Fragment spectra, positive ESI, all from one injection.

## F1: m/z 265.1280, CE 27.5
145.0495 24 C6H9O4+
127.0391 23 C6H7O3+
109.0289 11 C6H5O2+
103.0759 7 C5H11O2+
99.0446 5 C5H7O2+
97.0290 18 C5H5O2+
91.0397 6 C3H7O3+
85.0654 25 C5H9O+
85.0291 100 C4H5O2+
81.0343 8 C5H5O+
73.0292 5 C3H5O2+
69.0343 21 C4H5O+
61.0293 10 C2H5O2+
59.0501 4 C3H7O+
57.0344 5 C3H5O+
Call: Ion C11H21O7+, likely [M+H]+ of C11H20O7; structure open. (p = 0.92).

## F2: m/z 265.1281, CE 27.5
85.0655 100 C5H9O+
85.0291 9 C4H5O2+
Call: Ion C11H21O7+, likely [M+H]+ of C11H20O7; structure open. (p = 0.73).

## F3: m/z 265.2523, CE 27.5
265.2523 100 C18H33O+ (precursor)
247.2415 25 C18H31+ (H2O lost)
163.1478 5 C12H19+
149.1327 16 C11H17+
135.1169 34 C10H15+
125.0967 3 C8H13O+
123.1170 15 C9H15+
121.1014 23 C9H13+
111.1173 15 C8H15+
111.0805 11 C7H11O+
109.1017 24 C8H13+
109.0763 4
107.0859 10 C8H11+
97.1016 42 C7H13+
97.0763 4
97.0653 9 C6H9O+
95.0861 43 C7H11+
93.0703 16 C7H9+
85.1020 3 C6H13+
83.0862 61 C6H11+
81.0706 37 C6H9+
79.0549 16 C6H7+
71.0863 11 C5H11+
71.0500 3 C4H7O+
69.0707 63 C5H9+
67.0551 26 C5H7+
57.0709 16 C4H9+
55.0552 31 C4H7+
Call: Ion C18H33O+, likely [M+H-H2O]+ of C18H34O2; structure open. Class: Fatty Acyls. (p = 0.93).

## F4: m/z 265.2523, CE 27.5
265.2524 100 C18H33O+ (precursor)
247.2431 35 C18H31+ (H2O lost)
149.1327 18 C11H17+
135.1170 32 C10H15+
125.0959 4 C8H13O+
123.1170 7 C9H15+
121.1014 24 C9H13+
111.1173 16 C8H15+
111.0809 6 C7H11O+
109.1015 36 C8H13+
107.0858 7 C8H11+
97.1017 60 C7H13+
97.0654 6 C6H9O+
95.0861 48 C7H11+
93.0705 21 C7H9+
85.1019 4 C6H13+
85.0656 5 C5H9O+
83.0861 60 C6H11+
81.0706 44 C6H9+
79.0549 8 C6H7+
71.0863 8 C5H11+
69.0707 80 C5H9+
67.0552 30 C5H7+
57.0707 18 C4H9+
55.0552 33 C4H7+
Call: Ion C18H33O+, likely [M+H-H2O]+ of C18H34O2; structure open. Class: Fatty Acyls. (p = 0.93).

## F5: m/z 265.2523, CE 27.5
265.2523 100 C18H33O+ (precursor)
247.2426 29 C18H31+ (H2O lost)
223.1138 4
199.0676 5
172.9740 4
165.1629 5 C12H21+
149.1323 7 C11H17+
135.1170 31 C10H15+
123.1171 11 C9H15+
121.1013 26 C9H13+
111.1177 7 C8H15+
109.1015 24 C8H13+
107.0862 11 C8H11+
97.1020 35 C7H13+
97.0653 5 C6H9O+
95.0859 38 C7H11+
93.0704 21 C7H9+
91.8639 4
83.0863 48 C6H11+
81.0706 51 C6H9+
79.0551 8 C6H7+
71.0863 7 C5H11+
71.0611 4
69.0708 72 C5H9+
67.0551 26 C5H7+
57.0707 18 C4H9+
55.0552 34 C4H7+
Call: Ion C18H33O+, likely [M+H-H2O]+ of C18H34O2; structure open. Class: Fatty Acyls. (p = 0.93).

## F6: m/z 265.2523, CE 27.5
265.2523 100 C18H33O+ (precursor)
247.2633 3
247.2414 28 C18H31+ (H2O lost)
163.1478 7 C12H19+
149.1325 16 C11H17+
147.1883 2
135.1169 32 C10H15+
123.1172 5 C9H15+
121.1012 48 C9H13+
111.1170 11 C8H15+
111.0807 5 C7H11O+
109.1018 26 C8H13+
107.0859 17 C8H11+
102.9425 3
97.1016 33 C7H13+
97.0654 4 C6H9O+
95.0860 52 C7H11+
93.0704 24 C7H9+
83.0863 44 C6H11+
81.0705 41 C6H9+
79.0549 17 C6H7+
71.0864 6 C5H11+
69.0707 57 C5H9+
67.0551 39 C5H7+
57.0707 16 C4H9+
55.0552 22 C4H7+
Call: Ion C18H33O+, likely [M+H-H2O]+ of C18H34O2; structure open. Class: Fatty Acyls. (p = 0.93).

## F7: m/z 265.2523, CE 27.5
265.2520 100 C18H33O+ (precursor)
247.2416 29 C18H31+ (H2O lost)
231.0430 3
151.1483 3 C11H19+
149.1325 15 C11H17+
139.1114 5 C9H15O+
135.1166 38 C10H15+
125.0957 3 C8H13O+
123.1171 13 C9H15+
121.1015 51 C9H13+
111.1171 14 C8H15+
111.0808 5 C7H11O+
109.1016 32 C8H13+
107.0858 24 C8H11+
97.1017 39 C7H13+
97.0651 13 C6H9O+
95.0861 55 C7H11+
93.0704 26 C7H9+
91.0552 3 C7H7+
83.0862 52 C6H11+
81.0706 51 C6H9+
79.0549 17 C6H7+
71.0862 11 C5H11+
69.0707 62 C5H9+
67.0552 33 C5H7+
57.0708 22 C4H9+
57.0344 5 C3H5O+
55.0551 28 C4H7+
Call: Ion C18H33O+, likely [M+H-H2O]+ of C18H34O2; structure open. Class: Fatty Acyls. (p = 0.93).

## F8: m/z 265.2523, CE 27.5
265.2523 100 C18H33O+ (precursor)
247.2633 3
247.2414 28 C18H31+ (H2O lost)
163.1478 7 C12H19+
149.1325 16 C11H17+
147.1883 2
135.1169 32 C10H15+
123.1172 5 C9H15+
121.1012 48 C9H13+
111.1170 11 C8H15+
111.0807 5 C7H11O+
109.1018 26 C8H13+
107.0859 17 C8H11+
102.9425 3
97.1016 33 C7H13+
97.0654 4 C6H9O+
95.0860 52 C7H11+
93.0704 24 C7H9+
83.0863 44 C6H11+
81.0705 41 C6H9+
79.0549 17 C6H7+
71.0864 6 C5H11+
69.0707 57 C5H9+
67.0551 39 C5H7+
57.0707 16 C4H9+
55.0552 22 C4H7+
Call: Ion C18H33O+, likely [M+H-H2O]+ of C18H34O2; structure open. Class: Fatty Acyls. (p = 0.93).

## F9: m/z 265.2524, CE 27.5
265.2526 100 C18H33O+ (precursor)
247.2422 25 C18H31+ (H2O lost)
191.1796 3 C14H23+ (C4H10O lost)
163.1490 4 C12H19+
149.1325 12 C11H17+
137.1326 4 C10H17+
135.1174 27 C10H15+
123.1169 9 C9H15+
121.1016 22 C9H13+
111.1172 14 C8H15+
111.0804 10 C7H11O+
109.1015 26 C8H13+
107.0859 14 C8H11+
99.0810 3 C6H11O+
97.1017 41 C7H13+
97.0653 12 C6H9O+
95.0861 49 C7H11+
93.0705 20 C7H9+
85.0652 5 C5H9O+
83.0863 49 C6H11+
81.0706 45 C6H9+
79.0549 13 C6H7+
71.0864 11 C5H11+
71.0499 4 C4H7O+
69.0707 65 C5H9+
67.0549 22 C5H7+
57.0707 14 C4H9+
55.0552 27 C4H7+
Call: Ion C18H33O+, likely [M+H-H2O]+ of C18H34O2; structure open. Class: Fatty Acyls. (p = 0.93).

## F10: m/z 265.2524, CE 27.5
265.2523 100 C18H33O+ (precursor)
247.2414 33 C18H31+ (H2O lost)
163.1490 4 C12H19+
149.1326 15 C11H17+
135.1167 42 C10H15+
125.0971 4 C8H13O+
123.1172 8 C9H15+
121.1014 52 C9H13+
111.1174 7 C8H15+
111.0806 7 C7H11O+
109.1017 25 C8H13+
107.0860 19 C8H11+
97.1018 37 C7H13+
97.0653 16 C6H9O+
95.0861 52 C7H11+
93.0704 21 C7H9+
83.0863 53 C6H11+
81.0706 44 C6H9+
79.0549 16 C6H7+
71.0862 4 C5H11+
69.0707 55 C5H9+
67.0550 40 C5H7+
59.0500 3 C3H7O+
57.0708 25 C4H9+
55.0552 27 C4H7+
52.9684 3
51.0410 3
Call: Ion C18H33O+, likely [M+H-H2O]+ of C18H34O2; structure open. Class: Fatty Acyls. (p = 0.93).

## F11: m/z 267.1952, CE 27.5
267.1949 20 C16H27O3+ (precursor)
249.1852 56 C16H25O2+ (H2O lost)
243.1951 66
225.1848 100 C14H25O2+ (C2H2O lost)
195.1382 36 C12H19O2+ (C4H8O lost)
189.1643 14 C14H21+ (C2H6O3 lost)
149.1327 18 C11H17+
135.1169 12 C10H15+
133.1017 11 C10H13+
123.1172 15 C9H15+
121.1013 16 C9H13+
121.0648 17 C8H9O+
111.0808 17 C7H11O+
109.1015 35 C8H13+
109.0652 17 C7H9O+
107.0860 27 C8H11+
99.0445 77 C5H7O2+
97.1018 21 C7H13+
95.0860 53 C7H11+
93.0705 34 C7H9+
85.0655 12 C5H9O+
83.0862 30 C6H11+
81.0706 44 C6H9+
79.0547 19 C6H7+
69.0707 27 C5H9+
67.0552 32 C5H7+
57.0344 35 C3H5O+
55.0553 19
Call: The ion is C16H27O3+. (p = 0.99).

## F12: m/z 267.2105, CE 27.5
267.2104 100 C20H27+ (precursor)
225.1638 13 C17H21+ (C3H6 lost)
211.1481 21 C16H19+ (C4H8 lost)
209.1328 4 C16H17+ (C4H10 lost)
197.1324 14 C15H17+ (C5H10 lost)
185.1317 7 C14H17+ (C6H10 lost)
183.1166 16 C14H15+ (C6H12 lost)
171.1164 8 C13H15+ (C7H12 lost)
169.1010 15 C13H13+ (C7H14 lost)
159.1168 10 C12H15+
157.1009 5 C12H13+
155.0853 7 C12H11+
147.1166 5 C11H15+
145.1008 7 C11H13+
143.0852 6 C11H11+
133.1011 6 C10H13+
131.0856 7 C10H11+
121.1012 6 C9H13+
119.0857 11 C9H11+
109.1017 10 C8H13+
107.0860 6 C8H11+
105.0702 5 C8H9+
95.0860 9 C7H11+
93.0702 6 C7H9+
91.0548 5 C7H7+
81.0706 11 C6H9+
69.0705 5 C5H9+
67.0549 5 C5H7+
Call: The ion is C20H27+. (p = 1.00).

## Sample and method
Species named by the depositors: Coptis chinensis
Instrument: Q Exactive
Dataset: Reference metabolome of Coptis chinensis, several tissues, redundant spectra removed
